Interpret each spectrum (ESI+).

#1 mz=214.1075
{"msms": [[80.0501, 183, "C5H6N+"], [81.0705, 39, "C6H9+"], [88.0398, 37, "C3H6NO2+"], [95.0860, 121, "C7H11+"], [112.0397, 42, "C5H6NO2+"], [122.0967, 583, "C8H12N+"], [123.0806, 74, "C8H11O+"], [126.0551, 151, "C6H8NO2+"], [149.9607, 34], [150.0914, 200, "C9H12NO+"], [154.0862, 124, "C8H12NO2+ (*C1C(C(=C)C)CNC1C(=O)O)"], [168.1019, 999, "C9H14NO2+"], [196.0968, 145, "C10H14NO3+"], [214.1074, 977, "C10H16NO4+ precursor"]]}
ID: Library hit: kainic acid; C10H15NO4; [M+H]+; C=C(C)C1CNC(C(=O)O)C1CC(=O)O. Belongs to Organic acids and derivatives > Carboxylic acids and derivatives. RT = 2.5 min

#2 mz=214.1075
{"msms": [[80.0501, 162, "C5H6N+"], [88.0399, 30, "C3H6NO2+"], [95.0860, 125, "C7H11+"], [108.0811, 31, "C7H10N+"], [112.0397, 46, "C5H6NO2+"], [122.0966, 557, "C8H12N+"], [123.0806, 64, "C8H11O+"], [126.0551, 140, "C6H8NO2+"], [149.9609, 54], [150.0913, 194, "C9H12NO+"], [154.0862, 125, "C8H12NO2+ (*C1C(C(=C)C)CNC1C(=O)O)"], [168.1019, 892, "C9H14NO2+"], [196.0968, 128, "C10H14NO3+"], [214.1073, 999, "C10H16NO4+ precursor"]]}
ID: kainic acid, C10H15NO4, [M+H]+, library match (level 2). SMILES C=C(C)C1CNC(C(=O)O)C1CC(=O)O Isomers are not excluded. RT = 2.6 min

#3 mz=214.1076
{"msms": [[80.0501, 164, "C5H6N+"], [81.0706, 43, "C6H9+"], [95.0860, 116, "C7H11+"], [112.0396, 42, "C5H6NO2+"], [122.0967, 555, "C8H12N+"], [123.0806, 66, "C8H11O+"], [126.0551, 154, "C6H8NO2+"], [149.9611, 68], [150.0915, 185, "C9H12NO+"], [154.0863, 114, "C8H12NO2+ (*C1C(C(=C)C)CNC1C(=O)O)"], [168.1020, 954, "C9H14NO2+"], [172.9771, 44], [196.0968, 138, "C10H14NO3+"], [214.1074, 999, "C10H16NO4+ precursor"]]}
ID: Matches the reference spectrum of kainic acid. Formula C10H15NO4, ion [M+H]+, structure C=C(C)C1CNC(C(=O)O)C1CC(=O)O. Class: Carboxylic acids and derivatives. RT = 2.7 min

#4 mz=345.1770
{"msms": [[86.0606, 704, "C4H8NO+"], [113.0713, 366, "C5H9N2O+"], [114.0552, 197, "C5H8NO2+"], [127.0867, 329, "C6H11N2O+"], [128.0707, 297, "C6H10NO2+"], [131.0816, 589, "C5H11N2O2+"], [145.0972, 282, "C6H13N2O2+"], [173.0919, 214, "C7H13N2O3+"], [195.1129, 249, "C10H15N2O2+"], [270.1443, 195, "C12H20N3O4+"], [285.1556, 999, "C12H21N4O4+"], [303.1660, 438, "C12H23N4O5+"], [327.1654, 170], [345.1771, 711, "C14H25N4O6+ precursor"]]}
ID: Level 3: C14H24N4O6 | [M+H]+ | Rhodotorulic acid or isomer | CC(=O)N(O)CCCC1NC(=O)C(CCCN(O)C(C)=O)NC1=O. RT = 2.8 min

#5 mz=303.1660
{"msms": [[85.0767, 105, "C4H9N2+"], [86.0606, 999, "C4H8NO+"], [113.0713, 136, "C5H9N2O+"], [114.0554, 262, "C5H8NO2+"], [127.0867, 595, "C6H11N2O+"], [128.0705, 332, "C6H10NO2+"], [131.0816, 764, "C5H11N2O2+"], [145.0970, 523, "C6H13N2O2+"], [173.0924, 189, "C7H13N2O3+"], [191.1030, 63, "C7H15N2O4+"], [195.1131, 140, "C10H15N2O2+"], [228.1349, 100, "C10H18N3O3+"], [285.1562, 427, "C12H21N4O4+"], [303.1687, 341, "C12H23N4O5+ precursor"]]}
ID: Composition C12H23N4O5+; not identified further. Likely class: Carboxylic acids and derivatives. Confidence 1.00. RT = 2.9 min

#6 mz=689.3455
{"msms": [[86.0606, 114, "C4H8NO+"], [113.0714, 67, "C5H9N2O+"], [127.0868, 68, "C6H11N2O+"], [128.0707, 56, "C6H10NO2+"], [131.0819, 130, "C5H11N2O2+"], [145.0972, 74, "C6H13N2O2+"], [173.0920, 50, "C7H13N2O3+"], [208.1079, 38], [226.1190, 47, "C10H16N3O3+"], [270.1445, 64, "C12H20N3O4+"], [285.1555, 382], [303.1661, 151, "C12H23N4O5+"], [327.1660, 78], [345.1768, 999]]}
ID: Composition C28H49N8O12+; not identified further. Likely class: Carboxylic acids and derivatives. Confidence 1.00. RT = 2.9 min

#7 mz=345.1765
{"msms": [[86.0607, 779, "C4H8NO+"], [87.0640, 195], [113.0713, 300, "C5H9N2O+"], [127.0869, 323, "C6H11N2O+"], [128.0708, 180, "C6H10NO2+"], [131.0818, 451, "C5H11N2O2+"], [132.0857, 212], [145.0972, 185, "C6H13N2O2+"], [272.1493, 239, "C13H22NO5+"], [285.1555, 236, "C12H21N4O4+"], [286.1582, 236], [287.1606, 999, "C13H23N2O5+"], [305.1705, 551, "C13H25N2O6+"], [329.1715, 182]]}
ID: C14H24N4O6, seen as [M+H]+; assigned to Rhodotorulic acid, CC(=O)N(O)CCCC1N=C(O)C(CCCN(O)C(C)=O)N=C1O. Likely class: Carboxylic acids and derivatives. Confidence 0.95. RT = 2.9 min.
Chance of each structure for C14H24N4O6 [M+H]+: Rhodotorulic acid, CC(=O)N(O)CCCC1N=C(O)C(CCCN(O)C(C)=O)N=C1O 0.95 | none of these 0.05

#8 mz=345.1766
{"msms": [[86.0606, 757, "C4H8NO+"], [113.0712, 360, "C5H9N2O+"], [114.0552, 202, "C5H8NO2+"], [127.0867, 342, "C6H11N2O+"], [128.0707, 270, "C6H10NO2+"], [131.0816, 560, "C5H11N2O2+"], [145.0971, 282, "C6H13N2O2+"], [173.0920, 189, "C7H13N2O3+"], [195.1127, 219, "C10H15N2O2+"], [270.1445, 217, "C12H20N3O4+ (*CCCC1NC(=O)C(CCCN(O)C(C)=O)NC1=O)"], [285.1555, 999, "C12H21N4O4+"], [303.1660, 396, "C12H23N4O5+"], [327.1661, 170], [345.1766, 739, "C14H25N4O6+ precursor"]]}
ID: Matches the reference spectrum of Rhodotorulic acid. Formula C14H24N4O6, ion [M+H]+, structure C(CCN(O)C(C)=O)C1NC(=O)C(CCCN(O)C(C)=O)NC1=O. RT = 3.0 min

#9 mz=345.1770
{"msms": [[86.0606, 684, "C4H8NO+"], [113.0713, 352, "C5H9N2O+"], [114.0553, 217, "C5H8NO2+"], [127.0868, 337, "C6H11N2O+"], [128.0708, 232, "C6H10NO2+"], [131.0816, 514, "C5H11N2O2+"], [145.0972, 270, "C6H13N2O2+"], [173.0923, 163, "C7H13N2O3+"], [195.1130, 224, "C10H15N2O2+"], [226.1186, 154, "C10H16N3O3+"], [270.1451, 170, "C12H20N3O4+"], [285.1557, 999, "C12H21N4O4+"], [303.1663, 394, "C12H23N4O5+"], [345.1768, 787, "C14H25N4O6+ precursor"]]}
ID: C14H24N4O6, [M+H]+: Rhodotorulic acid or an isomer (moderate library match). C(C)(=O)N(O)CCCC1NC(=O)C(CCCN(O)C(C)=O)NC1=O. Class: Organic acids and derivatives > Carboxylic acids and derivatives. RT = 3.1 min

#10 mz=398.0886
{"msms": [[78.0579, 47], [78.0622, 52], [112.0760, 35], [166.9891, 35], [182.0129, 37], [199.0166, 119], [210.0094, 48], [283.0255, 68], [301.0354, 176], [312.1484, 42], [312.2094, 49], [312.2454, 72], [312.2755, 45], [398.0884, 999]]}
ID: Not annotated. RT = 3.2 min

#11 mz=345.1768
{"msms": [[86.0606, 746, "C4H8NO+"], [113.0712, 325, "C5H9N2O+"], [127.0867, 283, "C6H11N2O+"], [128.0708, 244, "C6H10NO2+"], [131.0816, 505, "C5H11N2O2+"], [145.0973, 239, "C6H13N2O2+"], [173.0922, 203, "C7H13N2O3+"], [195.1129, 223, "C10H15N2O2+"], [226.1189, 173, "C10H16N3O3+"], [270.1443, 176, "C12H20N3O4+"], [285.1556, 999, "C12H21N4O4+"], [303.1660, 388, "C12H23N4O5+"], [327.1660, 173], [345.1768, 793, "C14H25N4O6+ precursor"]]}
ID: Tentative: Rhodotorulic acid (C14H24N4O6, [M+H]+), C(C)(=O)N(O)CCCC1NC(=O)C(CCCN(O)C(C)=O)NC1=O, or a close isomer. Compound class: Carboxylic acids and derivatives. RT = 3.2 min

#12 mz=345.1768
{"msms": [[86.0606, 742, "C4H8NO+"], [113.0713, 401, "C5H9N2O+"], [114.0551, 187, "C5H8NO2+"], [127.0867, 324, "C6H11N2O+"], [128.0706, 289, "C6H10NO2+"], [131.0816, 596, "C5H11N2O2+"], [145.0972, 317, "C6H13N2O2+"], [173.0921, 236, "C7H13N2O3+"], [195.1129, 224, "C10H15N2O2+"], [270.1444, 204, "C12H20N3O4+"], [285.1558, 999, "C12H21N4O4+"], [303.1661, 393, "C12H23N4O5+"], [327.1665, 183], [345.1767, 852, "C14H25N4O6+ precursor"]]}
ID: Level 3: C14H24N4O6 | [M+H]+ | Rhodotorulic acid or isomer | CC(=O)N(O)CCCC1NC(=O)C(CCCN(O)C(C)=O)NC1=O. Belongs to Carboxylic acids and derivatives. RT = 3.3 min

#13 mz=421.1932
{"msms": [[100.0764, 204, "C5H10NO+"], [116.0710, 839, "C5H10NO2+"], [133.0973, 999, "C5H13N2O2+"], [168.0653, 374, "C8H10NO3+"], [183.0768, 168, "C8H11N2O3+"], [193.0610, 786, "C9H9N2O3+"], [201.0871, 439, "C8H13N2O4+"], [211.0717, 322, "C9H11N2O4+"], [243.0973, 493, "C10H15N2O5+"], [325.1517, 163, "C14H21N4O5+"], [343.1612, 414, "C14H23N4O6+"], [361.1720, 495, "C14H25N4O7+"], [375.1868, 184], [403.1823, 865, "C16H27N4O8+"]]}
ID: C16H28N4O9, [M+H]+: Schizokinen or an isomer (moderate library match). C(CCN(O)C(C)=O)NC(=O)CC(O)(CC(=O)NCCCN(O)C(C)=O)C(=O)O. RT = 3.3 min

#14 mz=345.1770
{"msms": [[86.0606, 999, "C4H8NO+"], [113.0713, 377, "C5H9N2O+"], [114.0552, 259, "C5H8NO2+"], [127.0866, 383, "C6H11N2O+"], [128.0708, 283, "C6H10NO2+"], [131.0816, 645, "C5H11N2O2+"], [145.0972, 315, "C6H13N2O2+"], [173.0924, 239, "C7H13N2O3+"], [195.1126, 258, "C10H15N2O2+"], [226.1194, 156, "C10H16N3O3+"], [270.1440, 225, "C12H20N3O4+"], [285.1554, 996, "C12H21N4O4+"], [303.1663, 402, "C12H23N4O5+"], [345.1767, 840, "C14H25N4O6+ precursor"]]}
ID: Formula C14H24N4O6, ion [M+H]+. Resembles Rhodotorulic acid (CC(=O)N(O)CCCC1NC(=O)C(CCCN(O)C(C)=O)NC1=O) but not peak for peak; possibly an isomer. Belongs to Carboxylic acids and derivatives. RT = 3.4 min

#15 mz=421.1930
{"msms": [[100.0762, 206, "C5H10NO+"], [116.0708, 795, "C5H10NO2+"], [133.0973, 973, "C5H13N2O2+"], [168.0655, 347, "C8H10NO3+"], [183.0762, 154, "C8H11N2O3+"], [193.0608, 737, "C9H9N2O3+"], [201.0871, 400, "C8H13N2O4+"], [211.0712, 351, "C9H11N2O4+"], [243.0976, 434, "C10H15N2O5+"], [325.1499, 191], [343.1613, 320, "C14H23N4O6+"], [361.1719, 479, "C14H25N4O7+"], [375.1863, 182], [403.1820, 999, "C16H27N4O8+"]]}
ID: C16H28N4O9, [M+H]+: Schizokinen or an isomer (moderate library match). CC(=O)N(O)CCCNC(=O)CC(O)(CC(=O)NCCCN(O)C(C)=O)C(=O)O. Belongs to Lipids and lipid-like molecules / Fatty Acyls. RT = 3.5 min

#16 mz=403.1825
{"msms": [[116.0710, 104, "C5H10NO2+"], [133.0975, 94, "C5H13N2O2+"], [178.0494, 134, "C9H8NO3+"], [193.0608, 999, "C9H9N2O3+"], [211.0710, 363, "C9H11N2O4+"], [213.0864, 88, "C9H13N2O4+"], [228.0984, 73, "C9H14N3O4+"], [235.0715, 105], [312.1102, 69], [325.1506, 161, "C14H21N4O5+"], [343.1609, 313, "C14H23N4O6+"], [361.1716, 450, "C14H25N4O7+"], [385.1714, 89, "C16H25N4O7+"], [403.1822, 687, "C16H27N4O8+ precursor"]]}
ID: Ion C16H27N4O8+, likely [M+H]+ of C16H26N4O8; structure open. Confidence 0.90. RT = 3.9 min.
Chance of each structure: CC(=O)N(O)CCCNC(=O)CC1(O)CC(=O)N(CCCN(O)C(C)=O)C1=O as [M+H]+ 0.50 | Schizokinen, CC(=O)N(O)CCCNC(=O)CC(O)(CC(=O)NCCCN(O)C(C)=O)C(=O)O as [M+H-H2O]+ 0.25 | none of these 0.25

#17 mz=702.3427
{"msms": [[86.0606, 808, "C4H8NO+"], [113.0712, 247, "C5H9N2O+"], [127.0866, 250, "C6H11N2O+"], [128.0708, 407, "C6H10NO2+"], [131.0817, 639, "C5H11N2O2+"], [145.0972, 264, "C6H13N2O2+"], [173.0920, 329, "C7H13N2O3+"], [188.1027, 179, "C7H14N3O3+"], [230.1141, 124], [287.1347, 223], [345.1768, 157], [358.1729, 201], [530.2568, 213, "C21H36N7O9+"], [702.3418, 999, "C28H48N9O12+ precursor"]]}
ID: Ion C28H48N9O12+, likely [M+H]+ of C28H47N9O12; structure open. Likely class: Carboxylic acids and derivatives. Confidence 0.96. RT = 4.1 min.
Chance of each structure for C28H47N9O12 [M+H]+: CC(=O)N(O)CCCC1NC(=O)CNC(=O)CNC(=O)C(C)NC(=O)C(CCCN(O)C(C)=O)NC(=O)C(CCCN(O)C(C)=O)NC1=O (in silico) 0.15 | CC(=O)N(O)CCCC1N=C(O)CN=C(O)C(C)N=C(O)CN=C(O)C(CCCN(O)C(C)=O)N=C(O)C(CCCN(O)C(C)=O)N=C1O 0.05 | none of these 0.80

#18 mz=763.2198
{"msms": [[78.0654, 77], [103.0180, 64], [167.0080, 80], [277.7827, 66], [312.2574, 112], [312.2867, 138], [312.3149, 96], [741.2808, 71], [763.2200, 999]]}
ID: Unassigned. RT = 4.1 min

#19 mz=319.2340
{"msms": [[84.0814, 364, "C5H10N+"], [85.0890, 41], [100.0397, 247, "C4H6NO2+"], [102.0917, 411, "C5H12NO+"], [112.0394, 53, "C5H6NO2+"], [119.1181, 171, "C5H15N2O+"], [137.1074, 60, "C8H13N2+"], [138.0915, 53, "C8H12NO+"], [154.0861, 113, "C8H12NO2+"], [165.1018, 124, "C9H13N2O+"], [201.1234, 999, "C9H17N2O3+"], [219.1341, 43, "C9H19N2O4+"], [301.1393, 40], [319.2339, 648, "C14H31N4O4+ precursor"]]}
ID: Ion C14H31N4O4+, likely [M+H]+ of C14H30N4O4; structure open. Confidence 0.93. RT = 4.2 min.
Chance of each structure for C14H30N4O4 [M+H]+: NCCCCCN(O)C(=O)CCC(=O)NCCCCCNO (in silico) 0.17 | NCCCCCN(O)C(=O)CCC(=O)N(O)CCCCCN (in silico) 0.04 | none of these 0.79

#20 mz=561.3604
{"msms": [[84.0814, 270, "C5H10N+"], [100.0397, 94, "C4H6NO2+"], [102.0918, 208, "C5H12NO+"], [138.0913, 43, "C8H12NO+"], [144.1017, 180, "C7H14NO2+ (*CCCCCN(O)C(C)=O)"], [154.0861, 95, "C8H12NO2+"], [165.1026, 102, "C9H13N2O+"], [183.1125, 66, "C9H15N2O2+"], [201.1234, 999, "C9H17N2O3+"], [243.1337, 584, "C11H19N2O4+ (*C(=O)CCC(=O)NCCCCCN(O)C(C)=O)"], [319.2336, 217, "C14H31N4O4+ (*N(O)CCCCCNC(=O)CCC(=O)N(O)CCCCCN)"], [401.2401, 61, "C18H33N4O6+"], [443.2505, 47, "C20H35N4O7+"], [561.3607, 646, "C25H49N6O8+ precursor"]]}
ID: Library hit: deferoxamine; C25H48N6O8; [M+H]+; CC(=O)N(O)CCCCCNC(=O)CCC(=O)N(O)CCCCCNC(=O)CCC(=O)N(O)CCCCCN. No standard was run, so an isomer is possible. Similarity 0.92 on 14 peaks. RT = 4.2 min

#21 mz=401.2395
{"msms": [[84.0814, 491, "C5H10N+"], [100.0397, 244, "C4H6NO2+"], [102.0918, 261, "C5H12NO+"], [137.1074, 62, "C8H13N2+"], [138.0911, 88, "C8H12NO+"], [154.0866, 133, "C8H12NO2+"], [165.1026, 162, "C9H13N2O+"], [166.0865, 77, "C9H12NO2+"], [168.1017, 55, "C9H14NO2+"], [183.1127, 162, "C9H15N2O2+"], [201.1234, 999, "C9H17N2O3+"], [283.1282, 58, "C13H19N2O5+"], [312.3159, 54], [401.2395, 559, "C18H33N4O6+ precursor"]]}
ID: C18H32N4O6, [M+H]+: Bisucaberin or an isomer (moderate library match). O=C1CCC(=O)N(O)CCCCCNC(=O)CCC(=O)N(O)CCCCCN1. RT = 4.3 min

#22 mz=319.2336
{"msms": [[84.0813, 326, "C5H10N+"], [85.0891, 43], [100.0397, 244, "C4H6NO2+"], [102.0917, 417, "C5H12NO+"], [112.0396, 55, "C5H6NO2+"], [119.1181, 134, "C5H15N2O+"], [122.0966, 32], [137.1074, 65, "C8H13N2+"], [138.0913, 64, "C8H12NO+"], [154.0862, 128, "C8H12NO2+"], [165.1022, 118, "C9H13N2O+"], [201.1234, 999, "C9H17N2O3+"], [319.2339, 715, "C14H31N4O4+ precursor"]]}
ID: Ion C14H31N4O4+, likely [M+H]+ of C14H30N4O4; structure open. Confidence 0.93. RT = 4.4 min.
Chance of each structure for C14H30N4O4 [M+H]+: NCCCCCN(O)C(=O)CCC(=O)NCCCCCNO (in silico) 0.17 | NCCCCCN(O)C(=O)CCC(=O)N(O)CCCCCN (in silico) 0.04 | none of these 0.79

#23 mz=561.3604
{"msms": [[84.0813, 280, "C5H10N+"], [100.0398, 98, "C4H6NO2+"], [102.0918, 225, "C5H12NO+"], [144.1020, 163, "C7H14NO2+ (*CCCCCN(O)C(C)=O)"], [154.0862, 75, "C8H12NO2+"], [165.1025, 104, "C9H13N2O+"], [183.1138, 47, "C9H15N2O2+"], [201.1233, 999, "C9H17N2O3+"], [243.1338, 623, "C11H19N2O4+ (*C(=O)CCC(=O)NCCCCCN(O)C(C)=O)"], [319.2338, 273, "C14H31N4O4+ (*N(O)CCCCCNC(=O)CCC(=O)N(O)CCCCCN)"], [361.2467, 38], [401.2400, 47, "C18H33N4O6+"], [443.2499, 57, "C20H35N4O7+"], [561.3607, 916, "C25H49N6O8+ precursor"]]}
ID: [M+H]+ of deferoxamine (C25H48N6O8); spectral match. CC(=O)N(O)CCCCCNC(=O)CCC(=O)N(O)CCCCCNC(=O)CCC(=O)N(O)CCCCCN Regioisomers cannot be ruled out by MS2. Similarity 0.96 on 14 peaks. RT = 4.4 min

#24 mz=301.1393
{"msms": [[84.0813, 835, "C5H10N+"], [100.0397, 488, "C4H6NO2+"], [101.0238, 161, "C4H5O3+"], [102.0917, 882, "C5H12NO+"], [116.0345, 100, "C4H6NO3+"], [138.0913, 111, "C8H12NO+"], [154.0862, 246, "C8H12NO2+"], [165.1022, 306, "C9H13N2O+"], [168.1020, 139, "C9H14NO2+"], [184.0968, 608, "C9H14NO3+"], [201.1233, 999, "C9H17N2O3+"], [202.1074, 122, "C9H16NO4+"], [283.1287, 527, "C13H19N2O5+"], [301.1393, 412, "C13H21N2O6+ precursor"]]}
ID: Composition C13H21N2O6+; not identified further. Confidence 0.99. RT = 4.4 min

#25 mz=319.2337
{"msms": [[84.0813, 300, "C5H10N+"], [85.0890, 34], [100.0397, 212, "C4H6NO2+"], [102.0918, 386, "C5H12NO+"], [112.0395, 55, "C5H6NO2+"], [119.1181, 120, "C5H15N2O+"], [122.0967, 33], [137.1071, 51, "C8H13N2+"], [138.0918, 43, "C8H12NO+"], [154.0863, 123, "C8H12NO2+"], [165.1021, 110, "C9H13N2O+"], [168.1015, 34], [201.1234, 999, "C9H17N2O3+"], [319.2337, 662, "C14H31N4O4+ precursor"]]}
ID: Ion C14H31N4O4+, likely [M+H]+ of C14H30N4O4; structure open. Confidence 0.93. RT = 4.5 min.
Chance of each structure for C14H30N4O4 [M+H]+: NCCCCCN(O)C(=O)CCC(=O)NCCCCCNO (in silico) 0.17 | NCCCCCN(O)C(=O)CCC(=O)N(O)CCCCCN (in silico) 0.04 | none of these 0.79

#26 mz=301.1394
{"msms": [[84.0814, 763, "C5H10N+"], [100.0397, 450, "C4H6NO2+"], [101.0239, 177, "C4H5O3+"], [102.0917, 672, "C5H12NO+"], [137.1076, 93, "C8H13N2+"], [138.0914, 114, "C8H12NO+"], [154.0864, 201, "C8H12NO2+"], [165.1022, 244, "C9H13N2O+"], [168.1015, 91, "C9H14NO2+"], [184.0969, 581, "C9H14NO3+"], [201.1234, 999, "C9H17N2O3+"], [202.1067, 118, "C9H16NO4+"], [283.1288, 477, "C13H19N2O5+"], [301.1390, 409, "C13H21N2O6+ precursor"]]}
ID: Composition C13H21N2O6+; not identified further. Confidence 0.99. RT = 4.5 min

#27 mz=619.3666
{"msms": [[84.0813, 431, "C5H10N+"], [100.0396, 236, "C4H6NO2+"], [102.0915, 219, "C5H12NO+"], [154.0862, 168, "C8H12NO2+"], [165.1023, 201, "C9H13N2O+"], [184.0972, 159, "C9H14NO3+"], [201.1232, 999, "C9H17N2O3+"], [283.1290, 331, "C13H19N2O5+"], [301.1387, 429], [312.2869, 107], [319.2332, 310, "C14H31N4O4+"], [401.2401, 114], [519.3490, 527, "C23H47N6O7+"], [619.3658, 753, "C27H51N6O10+ precursor"]]}
ID: Composition C27H51N6O10+; not identified further. Likely class: Fatty Acyls. Confidence 1.00. RT = 4.5 min

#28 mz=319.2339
{"msms": [[84.0814, 352, "C5H10N+"], [100.0398, 225, "C4H6NO2+"], [102.0917, 473, "C5H12NO+"], [112.0399, 50, "C5H6NO2+"], [119.1181, 157, "C5H15N2O+"], [122.0967, 42, "C8H12N+"], [137.1076, 48, "C8H13N2+"], [138.0913, 67, "C8H12NO+"], [154.0867, 116, "C8H12NO2+"], [165.1025, 105, "C9H13N2O+"], [201.1234, 999, "C9H17N2O3+"], [312.2518, 45], [312.3002, 70], [319.2337, 755, "C14H31N4O4+ precursor"]]}
ID: Ion C14H31N4O4+, likely [M+H]+ of C14H30N4O4; structure open. Confidence 0.92. RT = 4.5 min.
Chance of each structure for C14H30N4O4 [M+H]+: NCCCCCN(O)C(=O)CCC(=O)NCCCCCNO (in silico) 0.17 | NCCCCCN(O)C(=O)CCC(=O)N(O)CCCCCN (in silico) 0.04 | none of these 0.79

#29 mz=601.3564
{"msms": [[84.0814, 684, "C5H10N+"], [100.0398, 320, "C4H6NO2+"], [102.0918, 284, "C5H12NO+"], [137.1077, 93, "C8H13N2+"], [138.0915, 99, "C8H12NO+"], [154.0864, 134, "C8H12NO2+"], [165.1022, 226, "C9H13N2O+"], [166.0864, 160, "C9H12NO2+"], [168.1023, 79, "C9H14NO2+"], [183.1131, 203, "C9H15N2O2+"], [201.1234, 999, "C9H17N2O3+"], [283.1287, 136, "C13H19N2O5+"], [401.2393, 556, "C18H33N4O6+"], [601.3558, 734, "C27H49N6O9+ precursor"]]}
ID: [M+H]+ of deferrioxamine E (C27H48N6O9); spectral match. O=C1CCC(=O)N(O)CCCCCNC(=O)CCC(=O)N(O)CCCCCNC(=O)CCC(=O)N(O)CCCCCN1. RT = 5.1 min

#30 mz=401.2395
{"msms": [[84.0813, 543, "C5H10N+"], [100.0397, 289, "C4H6NO2+"], [102.0917, 295, "C5H12NO+"], [112.0399, 57, "C5H6NO2+"], [122.0970, 53, "C8H12N+"], [137.1079, 51, "C8H13N2+"], [138.0913, 75, "C8H12NO+"], [154.0863, 108, "C8H12NO2+"], [165.1020, 134, "C9H13N2O+"], [166.0863, 76, "C9H12NO2+"], [183.1129, 141, "C9H15N2O2+"], [201.1234, 999, "C9H17N2O3+"], [283.1295, 62, "C13H19N2O5+"], [401.2389, 636, "C18H33N4O6+ precursor"]]}
ID: Tentative: Bisucaberin (C18H32N4O6, [M+H]+), O=C1CCC(=O)N(O)CCCCCNC(=O)CCC(=O)N(O)CCCCCN1, or a close isomer. Compound class: Phenylpropanoids and polyketides / Macrolactams. Possibly an in-source product of scan 29. RT = 5.1 min

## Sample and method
MS platform: Q Exactive
Treatment: no iron added
Run type: standard
Material: siderophore standard mixture
Study: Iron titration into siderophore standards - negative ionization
